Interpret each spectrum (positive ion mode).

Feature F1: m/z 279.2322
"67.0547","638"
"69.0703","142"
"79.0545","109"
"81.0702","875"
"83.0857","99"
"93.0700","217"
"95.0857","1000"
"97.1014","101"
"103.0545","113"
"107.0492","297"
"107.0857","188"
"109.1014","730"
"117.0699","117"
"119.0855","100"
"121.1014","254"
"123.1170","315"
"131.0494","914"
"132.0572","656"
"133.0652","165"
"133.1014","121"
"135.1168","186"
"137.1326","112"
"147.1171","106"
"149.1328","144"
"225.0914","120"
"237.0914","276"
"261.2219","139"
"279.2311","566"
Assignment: The ion is C18H31O2+. Estimated probability 1.00. Observed at 4.2 min.
Peaks:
  67.0547 = C5H7+
  69.0703 = C5H9+
  79.0545 = C6H7+
  81.0702 = C6H9+
  83.0857 = C6H11+
  93.0700 = C7H9+
  95.0857 = C7H11+
  97.1014 = C7H13+
  103.0545 = C8H7+
  107.0492 = C7H7O+
  107.0857 = C8H11+
  109.1014 = C8H13+
  117.0699 = C9H9+
  119.0855 = C9H11+
  121.1014 = C9H13+
  123.1170 = C9H15+
  133.0652 = C9H9O+
  133.1014 = C10H13+
  135.1168 = C10H15+
  137.1326 = C10H17+
  147.1171 = C11H15+
  149.1328 = C11H17+
  261.2219 = C18H29O+
  279.2311 = C18H31O2+ (precursor)

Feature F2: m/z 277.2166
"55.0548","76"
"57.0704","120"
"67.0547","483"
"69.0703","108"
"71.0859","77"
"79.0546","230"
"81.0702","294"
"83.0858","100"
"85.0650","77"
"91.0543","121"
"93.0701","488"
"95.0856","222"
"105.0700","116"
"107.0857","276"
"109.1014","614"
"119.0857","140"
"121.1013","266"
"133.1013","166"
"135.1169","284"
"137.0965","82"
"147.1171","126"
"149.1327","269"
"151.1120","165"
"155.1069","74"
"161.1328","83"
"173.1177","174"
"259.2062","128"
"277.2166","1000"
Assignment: The ion is C18H29O2+. Likely class: Fatty Acyls. Estimated probability 1.00. Observed at 4.5 min.
Peaks:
  55.0548 = C4H7+
  57.0704 = C4H9+
  67.0547 = C5H7+
  69.0703 = C5H9+
  71.0859 = C5H11+
  79.0546 = C6H7+
  81.0702 = C6H9+
  83.0858 = C6H11+
  85.0650 = C5H9O+
  91.0543 = C7H7+
  93.0701 = C7H9+
  95.0856 = C7H11+
  105.0700 = C8H9+
  107.0857 = C8H11+
  109.1014 = C8H13+
  119.0857 = C9H11+
  121.1013 = C9H13+
  133.1013 = C10H13+
  135.1169 = C10H15+
  137.0965 = C9H13O+
  147.1171 = C11H15+
  149.1327 = C11H17+
  151.1120 = C10H15O+
  155.1069 = C9H15O2+
  161.1328 = C12H17+
  259.2062 = C18H27O+
  277.2166 = C18H29O2+ (precursor)

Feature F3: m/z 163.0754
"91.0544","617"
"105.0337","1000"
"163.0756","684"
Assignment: The ion is C10H11O2+. Estimated probability 1.00. Observed at 4.5 min.
Peaks:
  91.0544 = C7H7+
  105.0337 = C7H5O+
  163.0756 = C10H11O2+ (precursor)

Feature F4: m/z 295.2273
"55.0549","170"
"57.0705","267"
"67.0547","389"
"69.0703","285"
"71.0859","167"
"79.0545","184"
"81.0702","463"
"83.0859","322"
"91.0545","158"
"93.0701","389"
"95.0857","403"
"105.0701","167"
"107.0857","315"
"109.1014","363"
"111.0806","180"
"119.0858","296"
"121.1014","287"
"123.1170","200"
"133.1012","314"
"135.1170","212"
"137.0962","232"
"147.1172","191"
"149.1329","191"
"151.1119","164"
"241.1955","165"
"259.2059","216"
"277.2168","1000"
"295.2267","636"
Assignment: The ion is C18H31O3+. Estimated probability 1.00. Observed at 4.6 min.
Peaks:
  55.0549 = C4H7+
  57.0705 = C4H9+
  67.0547 = C5H7+
  69.0703 = C5H9+
  71.0859 = C5H11+
  79.0545 = C6H7+
  81.0702 = C6H9+
  83.0859 = C6H11+
  91.0545 = C7H7+
  93.0701 = C7H9+
  95.0857 = C7H11+
  105.0701 = C8H9+
  107.0857 = C8H11+
  109.1014 = C8H13+
  111.0806 = C7H11O+
  119.0858 = C9H11+
  121.1014 = C9H13+
  123.1170 = C9H15+
  133.1012 = C10H13+
  135.1170 = C10H15+
  137.0962 = C9H13O+
  147.1172 = C11H15+
  149.1329 = C11H17+
  151.1119 = C10H15O+
  241.1955 = C18H25+
  259.2059 = C18H27O+
  277.2168 = C18H29O2+
  295.2267 = C18H31O3+ (precursor)

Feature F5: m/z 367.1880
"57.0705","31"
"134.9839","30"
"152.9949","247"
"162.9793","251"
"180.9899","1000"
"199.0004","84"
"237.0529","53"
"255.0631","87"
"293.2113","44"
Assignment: C16H32O7P+; most likely C16H31O7P as [M+H]+. No structure assigned. Likely class: Organic phosphonic acids and derivatives. Estimated probability 0.94. Observed at 4.8 min.
Ranked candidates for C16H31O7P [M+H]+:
  0.07 CCCCOC(=O)CC(C(=O)O)P(=O)(OCCCC)OCCCC (in silico)
  0.05 CCCCOC(=O)CC(C(=O)OCCCC)P(=O)(OCC)OCC (in silico)
  0.88 none of these
Peaks:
  152.9949 = C3H6O5P+
  162.9793 = C4H4O5P+
  180.9899 = C4H6O6P+
  199.0004 = C4H8O7P+
  237.0529 = C8H14O6P+
  255.0631 = C8H16O7P+

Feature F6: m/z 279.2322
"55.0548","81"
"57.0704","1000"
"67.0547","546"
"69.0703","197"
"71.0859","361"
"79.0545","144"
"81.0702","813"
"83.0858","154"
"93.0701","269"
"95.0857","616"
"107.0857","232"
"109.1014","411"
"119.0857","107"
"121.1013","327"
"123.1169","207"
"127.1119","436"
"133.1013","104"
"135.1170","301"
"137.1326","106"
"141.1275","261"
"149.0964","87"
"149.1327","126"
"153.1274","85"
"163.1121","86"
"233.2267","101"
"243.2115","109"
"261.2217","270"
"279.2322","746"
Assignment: The ion is C18H31O2+. Estimated probability 1.00. Observed at 4.8 min.
Peaks:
  55.0548 = C4H7+
  57.0704 = C4H9+
  67.0547 = C5H7+
  69.0703 = C5H9+
  71.0859 = C5H11+
  79.0545 = C6H7+
  81.0702 = C6H9+
  83.0858 = C6H11+
  93.0701 = C7H9+
  95.0857 = C7H11+
  107.0857 = C8H11+
  109.1014 = C8H13+
  119.0857 = C9H11+
  121.1013 = C9H13+
  123.1169 = C9H15+
  127.1119 = C8H15O+
  133.1013 = C10H13+
  135.1170 = C10H15+
  137.1326 = C10H17+
  141.1275 = C9H17O+
  149.0964 = C10H13O+
  149.1327 = C11H17+
  153.1274 = C10H17O+
  163.1121 = C11H15O+
  233.2267 = C17H29+
  243.2115 = C18H27+
  261.2217 = C18H29O+
  279.2322 = C18H31O2+ (precursor)

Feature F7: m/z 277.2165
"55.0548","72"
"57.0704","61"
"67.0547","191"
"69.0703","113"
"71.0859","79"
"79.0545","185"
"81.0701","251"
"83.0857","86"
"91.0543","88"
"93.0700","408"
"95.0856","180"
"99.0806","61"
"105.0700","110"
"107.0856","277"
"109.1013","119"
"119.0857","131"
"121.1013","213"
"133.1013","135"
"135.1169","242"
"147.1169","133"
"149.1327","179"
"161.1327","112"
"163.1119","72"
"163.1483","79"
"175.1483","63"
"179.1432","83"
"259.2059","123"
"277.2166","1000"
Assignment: The ion is C18H29O2+. Estimated probability 1.00. Observed at 4.8 min.
Peaks:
  55.0548 = C4H7+
  57.0704 = C4H9+
  67.0547 = C5H7+
  69.0703 = C5H9+
  71.0859 = C5H11+
  79.0545 = C6H7+
  81.0701 = C6H9+
  83.0857 = C6H11+
  91.0543 = C7H7+
  93.0700 = C7H9+
  95.0856 = C7H11+
  99.0806 = C6H11O+
  105.0700 = C8H9+
  107.0856 = C8H11+
  109.1013 = C8H13+
  119.0857 = C9H11+
  121.1013 = C9H13+
  133.1013 = C10H13+
  135.1169 = C10H15+
  147.1169 = C11H15+
  149.1327 = C11H17+
  161.1327 = C12H17+
  163.1119 = C11H15O+
  163.1483 = C12H19+
  175.1483 = C13H19+
  179.1432 = C12H19O+
  259.2059 = C18H27O+
  277.2166 = C18H29O2+ (precursor)

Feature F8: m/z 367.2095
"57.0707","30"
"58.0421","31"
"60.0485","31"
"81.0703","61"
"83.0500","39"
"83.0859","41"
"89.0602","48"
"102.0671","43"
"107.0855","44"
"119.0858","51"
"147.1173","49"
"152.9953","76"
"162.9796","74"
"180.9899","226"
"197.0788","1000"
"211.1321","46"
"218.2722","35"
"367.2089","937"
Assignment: C18H32NaO6+; most likely C18H32O6 as [M+Na]+. No structure assigned. Estimated probability 0.92. Observed at 5.1 min.
Peaks:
  81.0703 = C6H9+
  83.0859 = C6H11+
  89.0602 = C4H9O2+
  107.0855 = C8H11+
  119.0858 = C9H11+
  147.1173 = C11H15+
  197.0788 = C8H14NaO4+
  367.2089 = C18H32NaO6+ (precursor)

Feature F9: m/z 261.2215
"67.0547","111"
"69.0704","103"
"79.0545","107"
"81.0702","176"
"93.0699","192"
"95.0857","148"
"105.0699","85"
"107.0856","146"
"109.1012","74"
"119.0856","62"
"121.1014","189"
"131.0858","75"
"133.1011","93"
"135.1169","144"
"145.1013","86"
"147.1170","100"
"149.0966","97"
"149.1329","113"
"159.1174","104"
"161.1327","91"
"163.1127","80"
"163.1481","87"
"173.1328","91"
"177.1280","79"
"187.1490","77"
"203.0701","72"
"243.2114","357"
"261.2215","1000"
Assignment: The ion is C18H29O+. Likely class: Fatty Acyls. Estimated probability 1.00. Observed at 5.1 min.
Peaks:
  67.0547 = C5H7+
  69.0704 = C5H9+
  79.0545 = C6H7+
  81.0702 = C6H9+
  93.0699 = C7H9+
  95.0857 = C7H11+
  105.0699 = C8H9+
  107.0856 = C8H11+
  109.1012 = C8H13+
  119.0856 = C9H11+
  121.1014 = C9H13+
  131.0858 = C10H11+
  133.1011 = C10H13+
  135.1169 = C10H15+
  145.1013 = C11H13+
  147.1170 = C11H15+
  149.0966 = C10H13O+
  149.1329 = C11H17+
  159.1174 = C12H15+
  161.1327 = C12H17+
  163.1127 = C11H15O+
  163.1481 = C12H19+
  173.1328 = C13H17+
  177.1280 = C12H17O+
  187.1490 = C14H19+
  243.2114 = C18H27+
  261.2215 = C18H29O+ (precursor)

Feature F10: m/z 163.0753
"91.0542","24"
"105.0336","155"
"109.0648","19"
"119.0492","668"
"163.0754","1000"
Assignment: The ion is C10H11O2+. Estimated probability 1.00. Observed at 5.1 min.
Peaks:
  105.0336 = C7H5O+
  119.0492 = C8H7O+
  163.0754 = C10H11O2+ (precursor)

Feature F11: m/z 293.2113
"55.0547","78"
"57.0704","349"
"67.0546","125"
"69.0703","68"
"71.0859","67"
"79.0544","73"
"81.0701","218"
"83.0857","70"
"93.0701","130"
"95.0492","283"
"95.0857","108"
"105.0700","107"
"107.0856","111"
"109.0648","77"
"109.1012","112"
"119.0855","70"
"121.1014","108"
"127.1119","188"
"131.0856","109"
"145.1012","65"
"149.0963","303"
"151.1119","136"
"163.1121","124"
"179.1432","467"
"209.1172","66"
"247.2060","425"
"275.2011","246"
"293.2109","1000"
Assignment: The ion is C18H29O3+. Estimated probability 1.00. Observed at 5.2 min.
Peaks:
  55.0547 = C4H7+
  57.0704 = C4H9+
  67.0546 = C5H7+
  69.0703 = C5H9+
  71.0859 = C5H11+
  79.0544 = C6H7+
  81.0701 = C6H9+
  83.0857 = C6H11+
  93.0701 = C7H9+
  95.0492 = C6H7O+
  95.0857 = C7H11+
  105.0700 = C8H9+
  107.0856 = C8H11+
  109.0648 = C7H9O+
  109.1012 = C8H13+
  119.0855 = C9H11+
  121.1014 = C9H13+
  127.1119 = C8H15O+
  131.0856 = C10H11+
  145.1012 = C11H13+
  149.0963 = C10H13O+
  151.1119 = C10H15O+
  163.1121 = C11H15O+
  179.1432 = C12H19O+
  209.1172 = C12H17O3+
  247.2060 = C17H27O+
  275.2011 = C18H27O2+
  293.2109 = C18H29O3+ (precursor)

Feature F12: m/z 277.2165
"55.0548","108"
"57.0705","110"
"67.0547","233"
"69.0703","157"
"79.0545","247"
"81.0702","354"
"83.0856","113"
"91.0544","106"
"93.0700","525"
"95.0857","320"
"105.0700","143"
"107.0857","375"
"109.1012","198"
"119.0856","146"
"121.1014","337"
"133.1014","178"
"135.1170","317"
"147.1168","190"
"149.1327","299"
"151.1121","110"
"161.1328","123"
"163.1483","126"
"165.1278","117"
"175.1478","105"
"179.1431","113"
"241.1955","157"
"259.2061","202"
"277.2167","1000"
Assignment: The ion is C18H29O2+. Estimated probability 1.00. Observed at 5.2 min.
Peaks:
  55.0548 = C4H7+
  57.0705 = C4H9+
  67.0547 = C5H7+
  69.0703 = C5H9+
  79.0545 = C6H7+
  81.0702 = C6H9+
  83.0856 = C6H11+
  91.0544 = C7H7+
  93.0700 = C7H9+
  95.0857 = C7H11+
  105.0700 = C8H9+
  107.0857 = C8H11+
  109.1012 = C8H13+
  119.0856 = C9H11+
  121.1014 = C9H13+
  133.1014 = C10H13+
  135.1170 = C10H15+
  147.1168 = C11H15+
  149.1327 = C11H17+
  151.1121 = C10H15O+
  161.1328 = C12H17+
  163.1483 = C12H19+
  165.1278 = C11H17O+
  175.1478 = C13H19+
  179.1431 = C12H19O+
  241.1955 = C18H25+
  259.2061 = C18H27O+
  277.2167 = C18H29O2+ (precursor)

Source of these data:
Organism: Homo sapiens
Acquired on: Q Exactive
Method: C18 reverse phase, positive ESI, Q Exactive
Extract: ethanol-water (1:1)
Time: day 13
Treatment: bacteriophage therapy with antibiotics
Clinical group: Staphylococcus aureus device infection
Material: skin swab
Study: Bacteriophage
Accession: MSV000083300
